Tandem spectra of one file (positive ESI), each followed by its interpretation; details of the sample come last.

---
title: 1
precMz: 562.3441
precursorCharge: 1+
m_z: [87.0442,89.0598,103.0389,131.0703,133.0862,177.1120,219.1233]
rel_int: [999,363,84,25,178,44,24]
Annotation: Fragments: 133.0862 C6H13O3+, 89.0598 C4H9O2+, 87.0442 C4H7O2+. C24H52NO13+; most likely C24H48O13 as [M+NH4]+. No structure assigned. Retention 2.3 min.
Structure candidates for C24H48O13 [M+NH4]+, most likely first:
- CC(=O)OCCOCCOCCOCCOCCOCCOCCOCCOCCOCCOCCO (in silico): 0.22
- other: 0.78

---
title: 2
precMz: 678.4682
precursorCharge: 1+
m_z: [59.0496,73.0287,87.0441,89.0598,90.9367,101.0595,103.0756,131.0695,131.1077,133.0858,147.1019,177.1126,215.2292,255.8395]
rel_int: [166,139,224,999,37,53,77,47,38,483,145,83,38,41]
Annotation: C31H68NO14+; most likely C31H64O14 as [M+NH4]+. No structure assigned. Likely class: Organooxygen compounds. Retention 2.8 min.

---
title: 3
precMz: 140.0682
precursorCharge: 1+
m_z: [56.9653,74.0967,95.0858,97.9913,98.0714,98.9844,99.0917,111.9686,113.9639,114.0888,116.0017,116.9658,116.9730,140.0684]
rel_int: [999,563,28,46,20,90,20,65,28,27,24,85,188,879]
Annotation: No annotation. Retention 3.0 min.

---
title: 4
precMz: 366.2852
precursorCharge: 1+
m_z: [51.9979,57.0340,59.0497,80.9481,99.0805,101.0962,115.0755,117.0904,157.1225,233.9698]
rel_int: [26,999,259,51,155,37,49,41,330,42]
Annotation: C18H40NO6+; most likely C18H36O6 as [M+NH4]+. No structure assigned. Retention 3.4 min.
Structure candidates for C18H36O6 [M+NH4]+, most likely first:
- C=CCOCC(C)OCC(C)OCC(C)OCC(C)OCC(C)O: 0.38
- C=CCOC(C)COC(C)COC(C)COC(C)COC(C)CO: 0.17
- CC1COC(C)COC(C)COC(C)COC(C)COC(C)CO1: 0.16
- other: 0.29

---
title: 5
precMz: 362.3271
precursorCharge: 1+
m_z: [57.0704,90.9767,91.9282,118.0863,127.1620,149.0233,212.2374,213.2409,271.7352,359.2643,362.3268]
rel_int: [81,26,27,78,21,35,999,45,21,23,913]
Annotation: Fragments: 212.2374 C14H30N+, 118.0863 C5H12NO2+, 57.0704 C4H9+. The ion is C20H44NO4+. Likely class: Organonitrogen compounds. Possibly formed in the source. Retention 3.7 min.

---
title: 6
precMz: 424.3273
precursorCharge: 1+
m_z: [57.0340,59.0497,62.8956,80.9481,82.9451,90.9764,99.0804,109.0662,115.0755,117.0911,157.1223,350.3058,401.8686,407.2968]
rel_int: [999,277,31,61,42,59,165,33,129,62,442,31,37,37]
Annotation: Fragments: 157.1223 C9H17O2+, 117.0911 C6H13O2+, 115.0755 C6H11O2+, 99.0804 C6H11O+, 59.0497 C3H7O+, 57.0340 C3H5O+. C21H46NO7+; most likely C21H42O7 as [M+NH4]+. No structure assigned. Likely class: Organooxygen compounds. Retention 3.7 min.
Structure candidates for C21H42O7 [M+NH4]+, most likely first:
- C=CCOCC(C)OCC(C)OCC(C)OCC(C)OCC(C)OCC(C)O: 0.48
- C=CCOC(C)COC(C)COC(C)COC(C)COC(C)COC(C)CO (in silico): 0.04
- other: 0.48

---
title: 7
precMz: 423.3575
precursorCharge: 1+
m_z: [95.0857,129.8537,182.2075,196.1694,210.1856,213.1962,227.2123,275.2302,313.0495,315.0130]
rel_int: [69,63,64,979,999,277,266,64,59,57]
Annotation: Assigned ions: 213.1962 C12H25N2O+, 210.1856 C13H24NO+, 196.1694 C12H22NO+. The ion is C25H47N2O3+. Retention 3.8 min.

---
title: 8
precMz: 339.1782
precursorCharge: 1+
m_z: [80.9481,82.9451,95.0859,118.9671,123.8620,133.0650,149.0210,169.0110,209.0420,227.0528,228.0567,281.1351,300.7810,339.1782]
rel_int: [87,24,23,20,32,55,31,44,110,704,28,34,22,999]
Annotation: C16H28NaO6+; most likely C16H28O6 as [M+Na]+. No structure assigned. Retention 3.9 min.

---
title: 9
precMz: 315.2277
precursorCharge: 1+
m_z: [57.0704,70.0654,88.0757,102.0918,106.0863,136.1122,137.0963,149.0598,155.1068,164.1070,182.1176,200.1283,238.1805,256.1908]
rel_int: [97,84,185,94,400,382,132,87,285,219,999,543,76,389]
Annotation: The ion is C16H31N2O4+. Retention 4.1 min.

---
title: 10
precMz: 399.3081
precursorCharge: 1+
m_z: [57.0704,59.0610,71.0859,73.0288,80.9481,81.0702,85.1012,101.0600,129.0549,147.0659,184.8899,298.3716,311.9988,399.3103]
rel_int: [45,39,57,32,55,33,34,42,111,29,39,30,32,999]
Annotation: C21H44NaO5+; most likely C21H44O5 as [M+Na]+. No structure assigned. Likely class: Organooxygen compounds. This ion alone may not settle the call. Retention 5.1 min.

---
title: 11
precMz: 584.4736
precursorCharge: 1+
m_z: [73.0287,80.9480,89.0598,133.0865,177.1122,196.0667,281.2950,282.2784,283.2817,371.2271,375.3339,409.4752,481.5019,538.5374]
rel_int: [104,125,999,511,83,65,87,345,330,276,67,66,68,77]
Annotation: The ion is C30H66NO9+. Likely class: Organooxygen compounds. Retention 5.3 min.

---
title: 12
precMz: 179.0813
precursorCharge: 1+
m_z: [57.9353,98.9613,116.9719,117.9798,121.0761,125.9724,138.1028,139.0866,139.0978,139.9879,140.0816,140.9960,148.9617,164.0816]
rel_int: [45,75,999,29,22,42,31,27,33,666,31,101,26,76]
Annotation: Unassigned. Retention 7.1 min.

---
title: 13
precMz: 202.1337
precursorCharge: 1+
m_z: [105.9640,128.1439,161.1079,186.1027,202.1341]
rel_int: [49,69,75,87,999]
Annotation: The ion is C12H16N3+. Retention 7.9 min.

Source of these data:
Source given for the study: environmental samples
Acquired on: Q Exactive
Preparation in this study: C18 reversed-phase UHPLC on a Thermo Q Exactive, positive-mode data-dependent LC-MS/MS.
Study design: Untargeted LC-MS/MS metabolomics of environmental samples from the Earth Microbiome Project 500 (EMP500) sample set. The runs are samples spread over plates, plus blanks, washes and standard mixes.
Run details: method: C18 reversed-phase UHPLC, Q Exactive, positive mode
Title: EMP 500 Metabolomics
